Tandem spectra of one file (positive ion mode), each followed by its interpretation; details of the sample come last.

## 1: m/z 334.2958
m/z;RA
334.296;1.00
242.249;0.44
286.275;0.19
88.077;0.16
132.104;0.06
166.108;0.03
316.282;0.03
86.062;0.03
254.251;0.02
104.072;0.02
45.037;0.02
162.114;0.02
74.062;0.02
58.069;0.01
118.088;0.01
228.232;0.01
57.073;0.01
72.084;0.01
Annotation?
Ion C18H40NO4+, likely [M+H]+ of C18H39NO4; structure open. Class: Organonitrogen compounds. Estimated probability 0.93. RT 351 s.
Ranked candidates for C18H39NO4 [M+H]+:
CCCCCCCCCCCC[N+]([O-])(CCO)CCOCCO (in silico) (12%)
3-[2,3-dihydroxypropyl(dodecyl)amino]propane-1,2-diol, CCCCCCCCCCCCN(CC(O)CO)CC(O)CO (11%)
other (77%)
Assigned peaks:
334.296 C18H40NO4+ precursor
286.275 C17H36NO2+ (loss of CH4O2)
254.251 C16H32NO+ (loss of C2H8O3)
242.249 C15H32NO+ (loss of C3H8O3)
166.108 C6H16NO4+ (loss of C12H24)
132.104 C6H14NO2+
104.072 C4H10NO2+
88.077 C4H10NO+
86.062 C4H8NO+

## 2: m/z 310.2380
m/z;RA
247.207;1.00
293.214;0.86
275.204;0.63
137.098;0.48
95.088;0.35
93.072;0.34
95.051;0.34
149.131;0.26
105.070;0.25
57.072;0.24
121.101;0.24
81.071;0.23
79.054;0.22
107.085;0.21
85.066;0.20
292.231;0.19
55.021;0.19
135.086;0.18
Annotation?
The ion is C18H32NO3+. Estimated probability 0.99. RT 352 s.
Assigned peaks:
293.214 C18H29O3+ (loss of NH3)
275.204 C18H27O2+ (loss of H2O + NH3)
247.207 C17H27O+ (loss of CH5NO2)
137.098 C9H13O+ (loss of C9H19NO2)
121.101 C9H13+ (loss of C9H19NO3)
107.085 C8H11+
105.070 C8H9+
93.072 C7H9+
85.066 C5H9O+
81.071 C6H9+
79.054 C6H7+

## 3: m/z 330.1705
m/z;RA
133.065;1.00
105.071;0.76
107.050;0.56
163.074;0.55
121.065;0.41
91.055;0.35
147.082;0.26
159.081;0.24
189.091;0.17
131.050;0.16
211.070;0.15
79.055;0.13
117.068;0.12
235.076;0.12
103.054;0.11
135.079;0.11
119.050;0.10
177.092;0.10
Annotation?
Formula C19H20O4, ion [M+NH4]+. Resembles 2,2`-{Methylenebis[(4,1-phenylene)oxymethylene]}bis(oxirane) (c1cc(OCC2CO2)ccc1Cc1ccc(OCC2CO2)cc1) but not peak for peak; possibly an isomer. RT 353 s.
Assigned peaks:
235.076 C16H11O2+ (loss of C3H13NO2)
189.091 C12H13O2+ (loss of C7H11NO2)
163.074 C10H11O2+ (loss of C9H13NO2)
159.081 C11H11O+ (loss of C8H13NO3)
147.082 C10H11O+ (loss of C9H13NO3)
133.065 C9H9O+ (loss of C10H15NO3)
121.065 C8H9O+
107.050 C7H7O+
103.054 C8H7+
91.055 C7H7+
79.055 C6H7+

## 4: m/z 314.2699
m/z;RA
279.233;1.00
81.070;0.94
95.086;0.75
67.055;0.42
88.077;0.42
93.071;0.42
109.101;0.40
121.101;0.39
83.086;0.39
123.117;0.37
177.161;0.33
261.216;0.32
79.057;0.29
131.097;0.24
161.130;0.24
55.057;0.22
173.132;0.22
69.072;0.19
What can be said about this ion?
Level 3: related to FA 18:2;O, with +H3N (+17.0265 Da). That gives C18H36NO3+. The link is tentative. RT 354 s.
Assigned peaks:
279.233 C18H31O2+ (loss of H2O + NH3)
123.117 C9H15+ (loss of C9H21NO3)
121.101 C9H13+ (loss of C9H23NO3)
109.101 C8H13+
95.086 C7H11+
93.071 C7H9+
88.077 C4H10NO+
83.086 C6H11+
81.070 C6H9+
69.072 C5H9+
67.055 C5H7+

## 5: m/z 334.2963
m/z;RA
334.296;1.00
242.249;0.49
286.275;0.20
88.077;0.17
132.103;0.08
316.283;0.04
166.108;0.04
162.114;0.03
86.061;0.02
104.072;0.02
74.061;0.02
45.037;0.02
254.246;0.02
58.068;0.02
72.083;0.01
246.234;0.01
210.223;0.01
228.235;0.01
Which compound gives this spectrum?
Ion C18H40NO4+, likely [M+H]+ of C18H39NO4; structure open. Class: Organonitrogen compounds. Estimated probability 0.94. RT 354 s.
Ranked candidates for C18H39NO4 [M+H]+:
CCCCCCCCCCCC[N+]([O-])(CCO)CCOCCO (in silico) (12%)
3-[2,3-dihydroxypropyl(dodecyl)amino]propane-1,2-diol, CCCCCCCCCCCCN(CC(O)CO)CC(O)CO (11%)
other (77%)
Assigned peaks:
334.296 C18H40NO4+ precursor
316.283 C18H38NO3+ (loss of H2O)
286.275 C17H36NO2+ (loss of CH4O2)
242.249 C15H32NO+ (loss of C3H8O3)
166.108 C6H16NO4+ (loss of C12H24)
162.114 C7H16NO3+ (loss of C11H24O)
132.103 C6H14NO2+
104.072 C4H10NO2+
88.077 C4H10NO+
86.061 C4H8NO+
74.061 C3H8NO+

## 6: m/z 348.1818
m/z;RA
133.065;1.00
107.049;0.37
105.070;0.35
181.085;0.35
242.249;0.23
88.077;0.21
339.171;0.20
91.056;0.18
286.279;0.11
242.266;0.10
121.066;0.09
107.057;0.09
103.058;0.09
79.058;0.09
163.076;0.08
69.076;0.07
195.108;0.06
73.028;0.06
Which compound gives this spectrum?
The ion is C19H26NO5+. Estimated probability 1.00. RT 354 s.
Assigned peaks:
181.085 C10H13O3+ (loss of C9H13NO2)
163.076 C10H11O2+ (loss of C9H15NO3)
133.065 C9H9O+
121.066 C8H9O+
107.049 C7H7O+
105.070 C8H9+
91.056 C7H7+
73.028 C3H5O2+

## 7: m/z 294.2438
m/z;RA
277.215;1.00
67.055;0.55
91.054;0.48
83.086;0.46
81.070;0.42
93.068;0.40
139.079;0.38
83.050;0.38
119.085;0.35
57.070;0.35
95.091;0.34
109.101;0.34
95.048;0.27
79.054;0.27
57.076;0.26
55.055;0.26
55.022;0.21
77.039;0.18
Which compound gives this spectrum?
The ion is C18H32NO2+. Estimated probability 0.97. RT 355 s.
Assigned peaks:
277.215 C18H29O2+ (loss of NH3)
119.085 C9H11+ (loss of C9H21NO2)
109.101 C8H13+ (loss of C10H19NO2)
91.054 C7H7+
83.086 C6H11+
83.050 C5H7O+
81.070 C6H9+
79.054 C6H7+
77.039 C6H5+
67.055 C5H7+
57.070 C4H9+
55.055 C4H7+

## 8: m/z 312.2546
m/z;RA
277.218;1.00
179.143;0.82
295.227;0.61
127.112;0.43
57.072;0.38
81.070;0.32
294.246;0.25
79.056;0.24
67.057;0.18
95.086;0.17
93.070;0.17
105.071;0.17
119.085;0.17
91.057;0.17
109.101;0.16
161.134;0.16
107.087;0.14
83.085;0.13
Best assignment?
The ion is C18H34NO3+. Estimated probability 1.00. RT 355 s.
Assigned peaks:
295.227 C18H31O3+ (loss of NH3)
294.246 C18H32NO2+ (loss of H2O)
277.218 C18H29O2+ (loss of H2O + NH3)
179.143 C12H19O+ (loss of C6H15NO2)
161.134 C12H17+ (loss of C6H17NO3)
127.112 C8H15O+ (loss of C10H19NO2)
119.085 C9H11+ (loss of C9H23NO3)
109.101 C8H13+
107.087 C8H11+
105.071 C8H9+
95.086 C7H11+
93.070 C7H9+
83.085 C6H11+
81.070 C6H9+
79.056 C6H7+

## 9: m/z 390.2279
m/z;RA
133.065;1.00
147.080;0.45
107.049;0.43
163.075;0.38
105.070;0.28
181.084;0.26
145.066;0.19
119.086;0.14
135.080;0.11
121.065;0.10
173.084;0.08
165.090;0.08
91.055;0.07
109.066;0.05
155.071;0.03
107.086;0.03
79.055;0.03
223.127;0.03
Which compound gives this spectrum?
The ion is C22H32NO5+. Estimated probability 0.99. RT 356 s.
Assigned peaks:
163.075 C10H11O2+
147.080 C10H11O+
145.066 C10H9O+
135.080 C9H11O+
133.065 C9H9O+
121.065 C8H9O+
119.086 C9H11+
109.066 C7H9O+
107.049 C7H7O+
105.070 C8H9+
91.055 C7H7+

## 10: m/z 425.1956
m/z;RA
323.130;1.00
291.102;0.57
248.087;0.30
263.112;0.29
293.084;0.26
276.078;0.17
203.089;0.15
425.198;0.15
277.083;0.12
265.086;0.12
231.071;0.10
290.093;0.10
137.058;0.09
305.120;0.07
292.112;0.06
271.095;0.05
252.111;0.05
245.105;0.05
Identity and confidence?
The ion is C25H29O6+. Estimated probability 0.97. RT 367 s.
Assigned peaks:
425.198 C25H29O6+ precursor
323.130 C20H19O4+ (loss of C5H10O2)
305.120 C20H17O3+ (loss of C5H12O3)
293.084 C18H13O4+ (loss of C7H16O2)
291.102 C19H15O3+ (loss of C6H14O3)
265.086 C17H13O3+ (loss of C8H16O3)

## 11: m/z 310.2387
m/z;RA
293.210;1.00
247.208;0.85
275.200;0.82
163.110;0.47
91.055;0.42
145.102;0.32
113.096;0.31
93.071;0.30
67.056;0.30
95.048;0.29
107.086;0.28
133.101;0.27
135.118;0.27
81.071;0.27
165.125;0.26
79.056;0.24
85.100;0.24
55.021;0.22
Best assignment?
The ion is C18H32NO3+. Estimated probability 0.99. RT 368 s.
Assigned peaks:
293.210 C18H29O3+ (loss of NH3)
275.200 C18H27O2+ (loss of H2O + NH3)
247.208 C17H27O+ (loss of CH5NO2)
145.102 C11H13+ (loss of C7H19NO3)
135.118 C10H15+ (loss of C8H17NO3)
133.101 C10H13+ (loss of C8H19NO3)
113.096 C7H13O+ (loss of C11H19NO2)
107.086 C8H11+
95.048 C6H7O+
93.071 C7H9+
91.055 C7H7+
85.100 C6H13+
81.071 C6H9+
67.056 C5H7+

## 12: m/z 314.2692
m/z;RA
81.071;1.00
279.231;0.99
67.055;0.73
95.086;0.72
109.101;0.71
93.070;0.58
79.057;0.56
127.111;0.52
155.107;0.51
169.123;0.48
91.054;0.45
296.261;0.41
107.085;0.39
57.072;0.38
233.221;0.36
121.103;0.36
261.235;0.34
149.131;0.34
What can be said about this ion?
The ion is C18H36NO3+. Estimated probability 1.00. RT 370 s.
Assigned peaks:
296.261 C18H34NO2+ (loss of H2O)
279.231 C18H31O2+ (loss of H2O + NH3)
169.123 C10H17O2+ (loss of C8H19NO)
155.107 C9H15O2+ (loss of C9H21NO)
127.111 C8H15O+ (loss of C10H21NO2)
109.101 C8H13+
107.085 C8H11+
95.086 C7H11+
93.070 C7H9+
91.054 C7H7+
81.071 C6H9+
67.055 C5H7+

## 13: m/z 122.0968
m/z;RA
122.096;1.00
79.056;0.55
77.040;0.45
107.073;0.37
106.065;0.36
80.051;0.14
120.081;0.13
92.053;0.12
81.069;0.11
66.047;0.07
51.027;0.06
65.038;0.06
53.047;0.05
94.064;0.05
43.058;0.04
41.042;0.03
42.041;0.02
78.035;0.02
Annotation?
Ion C8H12N+, likely [M+H]+ of C8H11N; structure open. Estimated probability 0.98. RT 373 s.
Ranked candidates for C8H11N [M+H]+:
2,4,6-Trimethylpyridine, Cc1cc(C)nc(C)c1 (28%)
2,3,6-trimethylpyridine, Cc1ccc(C)c(C)n1 (6%)
2,3,5-Trimethylpyridine, Cc1cnc(C)c(C)c1 (4%)
other (62%)
Assigned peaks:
122.096 C8H12N+ precursor
106.065 C7H8N+ (loss of CH4)
94.064 C6H8N+ (loss of C2H4)
81.069 C6H9+ (loss of C2H3N)
80.051 C5H6N+ (loss of C3H6)
79.056 C6H7+ (loss of C2H5N)
77.040 C6H5+ (loss of C2H7N)
65.038 C5H5+ (loss of C3H7N)

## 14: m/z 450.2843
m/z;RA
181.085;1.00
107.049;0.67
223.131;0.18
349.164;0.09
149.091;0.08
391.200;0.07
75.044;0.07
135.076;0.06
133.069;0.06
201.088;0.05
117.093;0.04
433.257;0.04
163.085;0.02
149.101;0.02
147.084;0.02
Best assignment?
Ion C25H40NO6+, likely [M+NH4]+ of C25H36O6; structure open. Estimated probability 0.97. RT 373 s.
Ranked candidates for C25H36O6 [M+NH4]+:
CC(C)OCC(O)COc1ccc(Cc2ccc(OCC(O)COC(C)C)cc2)cc1 (in silico) (20%)
other (80%)
Assigned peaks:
349.164 C19H25O6+ (loss of C6H15N)
181.085 C10H13O3+
117.093 C6H13O2+
107.049 C7H7O+
75.044 C3H7O2+

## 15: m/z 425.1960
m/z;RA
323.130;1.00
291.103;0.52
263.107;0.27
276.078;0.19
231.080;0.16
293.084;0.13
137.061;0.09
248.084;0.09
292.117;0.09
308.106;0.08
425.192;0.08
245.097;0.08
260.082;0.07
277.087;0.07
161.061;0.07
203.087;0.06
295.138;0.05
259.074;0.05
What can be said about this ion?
The ion is C25H29O6+. Estimated probability 0.97. RT 374 s.
Assigned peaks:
323.130 C20H19O4+ (loss of C5H10O2)
293.084 C18H13O4+ (loss of C7H16O2)
291.103 C19H15O3+ (loss of C6H14O3)
277.087 C18H13O3+ (loss of C7H16O3)
263.107 C18H15O2+ (loss of C7H14O4)
245.097 C18H13O+ (loss of C7H16O5)
231.080 C17H11O+ (loss of C8H18O5)
203.087 C16H11+
161.061 C10H9O2+
137.061 C8H9O2+

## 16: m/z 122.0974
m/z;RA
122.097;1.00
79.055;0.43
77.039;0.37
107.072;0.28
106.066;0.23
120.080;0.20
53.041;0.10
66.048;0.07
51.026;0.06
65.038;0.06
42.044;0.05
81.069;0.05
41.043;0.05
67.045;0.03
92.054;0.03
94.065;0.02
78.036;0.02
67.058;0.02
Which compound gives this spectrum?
Ion C8H12N+, likely [M+H]+ of C8H11N; structure open. Estimated probability 0.98. RT 375 s.
Ranked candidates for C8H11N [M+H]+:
2,4,6-Trimethylpyridine, Cc1cc(C)nc(C)c1 (28%)
2,3,6-trimethylpyridine, Cc1ccc(C)c(C)n1 (6%)
2,3,5-Trimethylpyridine, Cc1cnc(C)c(C)c1 (4%)
other (62%)
Assigned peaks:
122.097 C8H12N+ precursor
106.066 C7H8N+ (loss of CH4)
94.065 C6H8N+ (loss of C2H4)
81.069 C6H9+ (loss of C2H3N)
79.055 C6H7+ (loss of C2H5N)
77.039 C6H5+ (loss of C2H7N)
65.038 C5H5+ (loss of C3H7N)

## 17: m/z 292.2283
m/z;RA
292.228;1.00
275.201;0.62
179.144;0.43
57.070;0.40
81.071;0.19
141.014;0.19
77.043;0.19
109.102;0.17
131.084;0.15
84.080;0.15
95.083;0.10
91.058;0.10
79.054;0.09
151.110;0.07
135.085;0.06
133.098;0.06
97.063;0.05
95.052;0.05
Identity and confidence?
The ion is C18H30NO2+. Estimated probability 0.96. RT 375 s.
Assigned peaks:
292.228 C18H30NO2+ precursor
275.201 C18H27O2+ (loss of NH3)
179.144 C12H19O+ (loss of C6H11NO)
109.102 C8H13+ (loss of C10H17NO2)
84.080 C5H10N+
81.071 C6H9+
79.054 C6H7+
57.070 C4H9+

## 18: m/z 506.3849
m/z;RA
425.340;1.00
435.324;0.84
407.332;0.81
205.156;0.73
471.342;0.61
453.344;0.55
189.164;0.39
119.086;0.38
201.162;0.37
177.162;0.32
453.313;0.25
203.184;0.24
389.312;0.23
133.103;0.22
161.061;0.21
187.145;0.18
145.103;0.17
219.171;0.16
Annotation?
The ion is C30H52NO5+. Estimated probability 1.00. RT 375 s.
Assigned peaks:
435.324 C30H43O2+ (loss of H9NO3)
425.340 C29H45O2+ (loss of CH7NO3)
407.332 C29H43O+ (loss of CH9NO4)
189.164 C14H21+
161.061 C10H9O2+
145.103 C11H13+
133.103 C10H13+
119.086 C9H11+

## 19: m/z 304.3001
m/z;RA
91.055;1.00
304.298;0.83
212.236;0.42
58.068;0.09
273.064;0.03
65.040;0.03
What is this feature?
Benzododecinium, CCCCCCCCCCCC[N+](C)(C)Cc1ccccc1 or a close isomer (C21H38N, [M]+). Estimated probability 0.95. RT 376 s.
Ranked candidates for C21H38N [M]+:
Benzododecinium, CCCCCCCCCCCC[N+](C)(C)Cc1ccccc1 (48%)
other (52%)
Assigned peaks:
304.298 C21H38N+ precursor
212.236 C14H30N+ (loss of C7H8)
91.055 C7H7+

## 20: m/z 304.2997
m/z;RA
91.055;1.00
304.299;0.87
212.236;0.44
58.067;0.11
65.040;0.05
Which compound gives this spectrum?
Benzododecinium, CCCCCCCCCCCC[N+](C)(C)Cc1ccccc1 or a close isomer (C21H38N, [M]+). Estimated probability 0.96. RT 377 s.
Ranked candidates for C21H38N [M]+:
Benzododecinium, CCCCCCCCCCCC[N+](C)(C)Cc1ccccc1 (48%)
other (52%)
Assigned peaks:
304.299 C21H38N+ precursor
212.236 C14H30N+ (loss of C7H8)
91.055 C7H7+

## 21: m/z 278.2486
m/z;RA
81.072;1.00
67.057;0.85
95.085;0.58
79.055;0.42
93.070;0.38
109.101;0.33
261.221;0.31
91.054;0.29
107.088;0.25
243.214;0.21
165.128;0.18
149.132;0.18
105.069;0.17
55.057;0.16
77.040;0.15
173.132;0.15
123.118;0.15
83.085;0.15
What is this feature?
The ion is C18H32NO+. Estimated probability 0.98. RT 378 s.
Assigned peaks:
261.221 C18H29O+ (loss of NH3)
165.128 C11H17O+ (loss of C7H15N)
149.132 C11H17+ (loss of C7H15NO)
123.118 C9H15+ (loss of C9H17NO)
109.101 C8H13+ (loss of C10H19NO)
105.069 C8H9+ (loss of C10H23NO)
95.085 C7H11+ (loss of C11H21NO)
93.070 C7H9+ (loss of C11H23NO)
91.054 C7H7+ (loss of C11H25NO)
83.085 C6H11+ (loss of C12H21NO)
81.072 C6H9+ (loss of C12H23NO)
79.055 C6H7+ (loss of C12H25NO)
77.040 C6H5+

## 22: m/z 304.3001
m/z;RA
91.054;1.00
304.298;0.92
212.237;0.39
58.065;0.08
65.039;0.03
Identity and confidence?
Benzododecinium, CCCCCCCCCCCC[N+](C)(C)Cc1ccccc1 or a close isomer (C21H38N, [M]+). Estimated probability 0.96. RT 382 s.
Ranked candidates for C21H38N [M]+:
Benzododecinium, CCCCCCCCCCCC[N+](C)(C)Cc1ccccc1 (48%)
other (52%)
Assigned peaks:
304.298 C21H38N+ precursor
212.237 C14H30N+ (loss of C7H8)
91.054 C7H7+
58.065 C3H8N+

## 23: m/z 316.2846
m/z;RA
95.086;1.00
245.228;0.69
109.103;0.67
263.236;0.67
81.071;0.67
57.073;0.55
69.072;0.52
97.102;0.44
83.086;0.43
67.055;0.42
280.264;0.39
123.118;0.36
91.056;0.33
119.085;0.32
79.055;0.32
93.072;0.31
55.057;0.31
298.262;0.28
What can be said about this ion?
The ion is C18H38NO3+. Estimated probability 1.00. RT 382 s.
Assigned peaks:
280.264 C18H34NO+ (loss of 2 H2O)
263.236 C18H31O+ (loss of 2 H2O + NH3)
245.228 C18H29+ (loss of H9NO3)
123.118 C9H15+ (loss of C9H23NO3)
119.085 C9H11+ (loss of C9H27NO3)
109.103 C8H13+
97.102 C7H13+
95.086 C7H11+
91.056 C7H7+
83.086 C6H11+
81.071 C6H9+
79.055 C6H7+
67.055 C5H7+

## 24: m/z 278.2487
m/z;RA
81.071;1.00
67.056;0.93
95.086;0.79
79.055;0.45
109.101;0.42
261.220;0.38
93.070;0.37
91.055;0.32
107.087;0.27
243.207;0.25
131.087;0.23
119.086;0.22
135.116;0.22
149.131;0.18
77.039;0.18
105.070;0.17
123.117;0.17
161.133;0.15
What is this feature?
The ion is C18H32NO+. Class: Fatty Acyls. Estimated probability 0.98. RT 384 s.
Assigned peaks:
161.133 C12H17+ (loss of C6H15NO)
135.116 C10H15+ (loss of C8H17NO)
131.087 C10H11+ (loss of C8H21NO)
123.117 C9H15+ (loss of C9H17NO)
119.086 C9H11+ (loss of C9H21NO)
109.101 C8H13+ (loss of C10H19NO)
107.087 C8H11+ (loss of C10H21NO)
105.070 C8H9+ (loss of C10H23NO)
95.086 C7H11+ (loss of C11H21NO)
93.070 C7H9+ (loss of C11H23NO)
91.055 C7H7+ (loss of C11H25NO)
81.071 C6H9+ (loss of C12H23NO)
79.055 C6H7+ (loss of C12H25NO)
77.039 C6H5+
67.056 C5H7+

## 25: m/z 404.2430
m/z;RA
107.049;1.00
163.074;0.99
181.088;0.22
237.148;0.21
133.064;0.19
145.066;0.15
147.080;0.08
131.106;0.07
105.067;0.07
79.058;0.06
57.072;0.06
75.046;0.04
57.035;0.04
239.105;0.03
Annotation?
The ion is C23H34NO5+. Estimated probability 0.98. RT 385 s.
Assigned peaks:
237.148 C14H21O3+ (loss of C9H13NO2)
181.088 C10H13O3+
147.080 C10H11O+
145.066 C10H9O+
133.064 C9H9O+
131.106 C7H15O2+
107.049 C7H7O+

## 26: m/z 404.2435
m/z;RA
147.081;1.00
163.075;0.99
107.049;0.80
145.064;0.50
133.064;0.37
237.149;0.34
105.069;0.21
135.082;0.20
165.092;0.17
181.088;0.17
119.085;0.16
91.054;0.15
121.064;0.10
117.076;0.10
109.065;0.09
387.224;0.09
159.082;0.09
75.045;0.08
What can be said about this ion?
The ion is C23H34NO5+. Estimated probability 0.98. RT 389 s.
Assigned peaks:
237.149 C14H21O3+ (loss of C9H13NO2)
181.088 C10H13O3+
165.092 C10H13O2+
163.075 C10H11O2+
159.082 C11H11O+
147.081 C10H11O+
145.064 C10H9O+
135.082 C9H11O+
133.064 C9H9O+
119.085 C9H11+
109.065 C7H9O+
107.049 C7H7O+
105.069 C8H9+
91.054 C7H7+
75.045 C3H7O2+

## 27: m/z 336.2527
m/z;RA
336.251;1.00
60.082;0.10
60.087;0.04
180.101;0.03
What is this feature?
The ion is C18H35NNaO3+. This ion alone may not settle the call. Estimated probability 0.98. RT 394 s.
Assigned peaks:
336.251 C18H35NNaO3+ precursor
180.101 C8H15NNaO2+ (loss of C10H20O)
60.082 C3H10N+

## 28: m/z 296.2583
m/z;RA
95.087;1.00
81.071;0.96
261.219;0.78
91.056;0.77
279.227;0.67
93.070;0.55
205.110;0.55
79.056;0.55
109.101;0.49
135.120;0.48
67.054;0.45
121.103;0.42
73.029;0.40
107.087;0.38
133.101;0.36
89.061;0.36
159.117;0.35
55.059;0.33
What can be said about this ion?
The ion is C18H34NO2+. Estimated probability 0.99. RT 395 s.
Assigned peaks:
159.117 C12H15+ (loss of C6H19NO2)
133.101 C10H13+ (loss of C8H21NO2)
121.103 C9H13+ (loss of C9H21NO2)
109.101 C8H13+ (loss of C10H21NO2)
107.087 C8H11+ (loss of C10H23NO2)
95.087 C7H11+
93.070 C7H9+
91.056 C7H7+
81.071 C6H9+
73.029 C3H5O2+
67.054 C5H7+

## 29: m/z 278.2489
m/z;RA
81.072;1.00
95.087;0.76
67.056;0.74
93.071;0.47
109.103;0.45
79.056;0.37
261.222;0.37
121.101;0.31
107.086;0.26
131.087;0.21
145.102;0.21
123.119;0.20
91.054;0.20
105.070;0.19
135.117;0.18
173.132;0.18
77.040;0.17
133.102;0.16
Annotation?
The ion is C18H32NO+. Estimated probability 0.98. RT 396 s.
Assigned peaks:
261.222 C18H29O+ (loss of NH3)
145.102 C11H13+ (loss of C7H19NO)
135.117 C10H15+ (loss of C8H17NO)
133.102 C10H13+ (loss of C8H19NO)
131.087 C10H11+ (loss of C8H21NO)
123.119 C9H15+ (loss of C9H17NO)
121.101 C9H13+ (loss of C9H19NO)
109.103 C8H13+ (loss of C10H19NO)
107.086 C8H11+ (loss of C10H21NO)
105.070 C8H9+ (loss of C10H23NO)
95.087 C7H11+ (loss of C11H21NO)
93.071 C7H9+ (loss of C11H23NO)
91.054 C7H7+ (loss of C11H25NO)
81.072 C6H9+ (loss of C12H23NO)
79.056 C6H7+ (loss of C12H25NO)
77.040 C6H5+
67.056 C5H7+

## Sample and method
Source given for the study: unidentified soil organisms
Instrument: TripleTOF 5600
Run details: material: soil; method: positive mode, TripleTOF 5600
Title: Nitrogen deposition soil samples
Repository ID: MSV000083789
